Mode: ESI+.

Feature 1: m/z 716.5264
+++ (> 50 %): m/z 575.503 [C37H67O4+] / 576.506
++ (10–50 %): m/z 163.976 / 184.858 / 228.958 / 244.820 / 244.934 / 550.490
+ (≤ 10 %): m/z 81.021 / 95.041 / 121.060 / 123.078 / 149.097 [C10H13O+] / 162.042 / 220.885 / 265.233 / 266.877 / 308.276 / 339.277 / 346.772 / 382.794 / 404.733 / 519.266 / 520.265 / 577.504 / 671.456 / 713.492 / 714.498
Which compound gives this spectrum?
phosphatidylethanolamine; PE 34:2; C39H74NO8P; [M+H]+. tR 9.3 min.

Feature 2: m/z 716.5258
+++ (> 50 %): m/z 575.503 [C37H67O4+] / 576.505
++ (10–50 %): m/z 163.976 / 184.860 / 242.823 / 577.512 / 713.495
+ (≤ 10 %): m/z 82.897 / 83.038 / 95.039 / 120.928 / 121.060 / 123.077 / 244.824 / 265.232 / 280.241 / 300.791 / 302.784 / 311.242 / 346.776 / 348.886 / 358.746 / 446.707 / 519.254 / 537.490 [C34H65O4+] / 550.481 [C34H64NO4+] / 572.473 / 578.520
Best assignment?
Level 3: PE 34:2 | C39H74NO8P | [M+H]+. tR 9.3 min.

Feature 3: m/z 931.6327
+++ (> 50 %): m/z 412.276 / 430.287
++ (10–50 %): m/z 337.239 [C20H33O4+] / 413.279 / 431.291 / 448.299 [C33H38N+] / 466.310 [C33H40NO+] / 467.314
+ (≤ 10 %): m/z 414.282 / 449.302
What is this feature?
Formula only (level 4): ion C52H87N2O12+; adduct uncertain. tR 3.8 min.

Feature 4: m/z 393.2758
+++ (> 50 %): m/z 376.247 [C20H35NNaO4+ (loss of NH3)]
++ (10–50 %): m/z 292.186 [C15H27NNaO3+] / 302.169 / 377.252
+ (≤ 10 %): m/z 209.101 / 293.169
Best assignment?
Ion C20H38N2NaO4+; neutral C20H38N2O4, RDBE 3; structure open. tR 4.5 min.

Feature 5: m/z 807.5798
+++ (> 50 %): m/z 413.257 [C22H37O7+] / 415.272 [C22H39O7+]
++ (10–50 %): m/z 414.260 / 416.277 / 433.285
+ (≤ 10 %): m/z 357.265 [C20H37O5+] / 434.288
Best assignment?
Ion formula C48H80NaO8+; adduct and structure open. Estimated probability 0.92. tR 4.7 min.

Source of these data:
Sample origin: Xenorhabdus hominickii
Mass spectrometer: impact HD
Study design: Four DSMZ bacterial strains were cultured in four DSMZ media at two temperatures and extracted with methanol or water by C18 SPE. The exometabolome was profiled by LC-MS/MS to validate the predicted ngercheumicin nonribosomal peptide cluster of Photobacterium galatheae.
Medium: DSMZ medium 514
Setting: growth temperature 28 C
Strain: DSM 17903
Extract: methanol
Project: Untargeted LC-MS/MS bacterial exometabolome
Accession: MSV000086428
